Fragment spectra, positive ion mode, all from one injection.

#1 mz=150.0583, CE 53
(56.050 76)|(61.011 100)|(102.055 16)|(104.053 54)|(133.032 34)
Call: Level 2: Methionine | C5H11NO2S | [M+H]+ | CSCCC(N)C(=O)O. (Carboxylic acids and derivatives). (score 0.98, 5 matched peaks). Observed at 29.3 min.
Peak formulas, by exact mass: 56.050 C3H6N+ (C2H6O2S lost); 61.011 C2H5S+ (C3H7NO2 lost); 102.055 C4H8NO2+ (CH4S lost); 104.053 C4H10NS+ (CH2O2 lost); 133.032 C5H9O2S+ (NH3 lost)

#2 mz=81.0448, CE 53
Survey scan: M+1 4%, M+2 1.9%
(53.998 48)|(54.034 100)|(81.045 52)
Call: C4H5N2+; most likely C4H4N2 as [M+H]+. No structure assigned. Observed at 29.3 min.
Peak formulas, by exact mass: 54.034 C3H4N+ (HCN lost); 81.045 C4H5N2+ precursor
Possible structures for C4H4N2 [M+H]+ (probability): Pyrimidine, c1cncnc1 (0.30); Pyrazine, c1cnccn1 (0.17); Succinonitrile, N#CCCC#N (0.09); Pyridazine, c1ccnnc1 (0.08); cyclobut-3-ene-1,2-diimine, N=c1ccc1=N (0.06); none of these (0.30)

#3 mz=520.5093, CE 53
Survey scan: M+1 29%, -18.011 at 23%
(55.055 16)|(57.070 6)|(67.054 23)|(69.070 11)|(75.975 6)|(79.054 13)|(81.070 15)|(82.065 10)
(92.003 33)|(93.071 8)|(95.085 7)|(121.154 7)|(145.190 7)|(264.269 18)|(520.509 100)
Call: Level 3: Cer 18:1;O2/16:0 | C34H67NO3 | [M+H-H2O]+. Observed at 29.3 min.
Peak formulas, by exact mass: 55.055 C4H7+; 57.070 C4H9+; 67.054 C5H7+; 69.070 C5H9+; 79.054 C6H7+; 81.070 C6H9+; 82.065 C5H8N+; 93.071 C7H9+; 95.085 C7H11+; 264.269 C18H34N+; 520.509 C34H66NO2+ precursor

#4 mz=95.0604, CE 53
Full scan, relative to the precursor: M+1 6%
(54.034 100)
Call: Ion formula C5H7N2+; adduct and structure open. Observed at 29.4 min.
Peak formulas, by exact mass: 54.034 C3H4N+ (C2H3N lost)

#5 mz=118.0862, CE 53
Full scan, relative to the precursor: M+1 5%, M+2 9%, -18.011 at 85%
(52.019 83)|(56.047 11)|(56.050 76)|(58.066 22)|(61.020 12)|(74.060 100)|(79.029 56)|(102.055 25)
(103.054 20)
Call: Ion formula C5H12NO2+; adduct and structure open. Observed at 29.4 min.
Peak formulas, by exact mass: 52.019 C3H2N+ (C2H10O2 lost); 56.050 C3H6N+ (C2H6O2 lost); 58.066 C3H8N+ (C2H4O2 lost); 74.060 C3H8NO+ (C2H4O lost); 102.055 C4H8NO2+ (CH4 lost)

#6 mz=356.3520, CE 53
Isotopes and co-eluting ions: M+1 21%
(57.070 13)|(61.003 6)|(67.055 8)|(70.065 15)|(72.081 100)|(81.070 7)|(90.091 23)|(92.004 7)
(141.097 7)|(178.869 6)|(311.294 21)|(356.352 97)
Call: C22H46NO2+; most likely C22H45NO2 as [M+H]+. No structure assigned. Likely class: Fatty Acyls. Observed at 29.4 min.
Peak formulas, by exact mass: 57.070 C4H9+; 67.055 C5H7+; 70.065 C4H8N+; 72.081 C4H10N+; 81.070 C6H9+; 90.091 C4H12NO+; 311.294 C20H39O2+ (C2H7N lost); 356.352 C22H46NO2+ precursor
Possible structures for C22H45NO2 [M+H]+ (probability): 2-(dimethylamino)ethyl octadecanoate, CCCCCCCCCCCCCCCCCC(=O)OCCN(C)C (0.28); 1-(dimethylamino)ethyl octadecanoate, CCCCCCCCCCCCCCCCCC(=O)OC(C)N(C)C (0.04); none of these (0.68)

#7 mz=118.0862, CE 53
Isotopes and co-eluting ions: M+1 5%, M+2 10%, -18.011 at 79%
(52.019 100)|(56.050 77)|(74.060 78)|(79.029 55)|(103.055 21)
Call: Ion formula C5H12NO2+; adduct and structure open. Observed at 29.4 min.
Peak formulas, by exact mass: 52.019 C3H2N+ (C2H10O2 lost); 56.050 C3H6N+ (C2H6O2 lost); 74.060 C3H8NO+ (C2H4O lost)

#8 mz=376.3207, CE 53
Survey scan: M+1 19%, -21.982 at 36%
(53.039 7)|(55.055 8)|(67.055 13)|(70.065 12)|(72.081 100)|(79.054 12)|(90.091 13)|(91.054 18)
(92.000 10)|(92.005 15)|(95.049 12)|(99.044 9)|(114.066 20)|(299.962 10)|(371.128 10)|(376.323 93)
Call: C24H42NO2+; most likely C24H41NO2 as [M+H]+. No structure assigned. Likely class: Fatty Acyls. Observed at 29.4 min.
Peak formulas, by exact mass: 53.039 C4H5+; 55.055 C4H7+; 67.055 C5H7+; 70.065 C4H8N+; 72.081 C4H10N+; 79.054 C6H7+; 90.091 C4H12NO+; 91.054 C7H7+; 95.049 C6H7O+; 99.044 C5H7O2+; 376.323 C24H42NO2+ precursor
Possible structures for C24H41NO2 [M+H]+ (probability): CCCCCC=CCC=CCC=CCC=CCCCC(=O)OCCN(C)C (0.46); CCCCCCC#CC1CCCC1CC=CCCCC(=O)OCCN(C)C (0.09); N-(4-hydroxybutyl)icosa-5,8,11,14-tetraenamide, CCCCCC=CCC=CCC=CCC=CCCCC(=O)NCCCCO (0.08); none of these (0.37)

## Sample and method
Sample origin: Mus musculus
Instrument: Thermo Q Exactive Orbitrap
This injection: material: duodenum intestinal content; time: 4 h after injection; treatment: vehicle (saline); treatment group: Vehicle; sample source: Intestinal content; chromatography: HILIC; Merck SeQuant ZIC-HILIC (150 x 2.1 mm, 5 µm)
Dataset: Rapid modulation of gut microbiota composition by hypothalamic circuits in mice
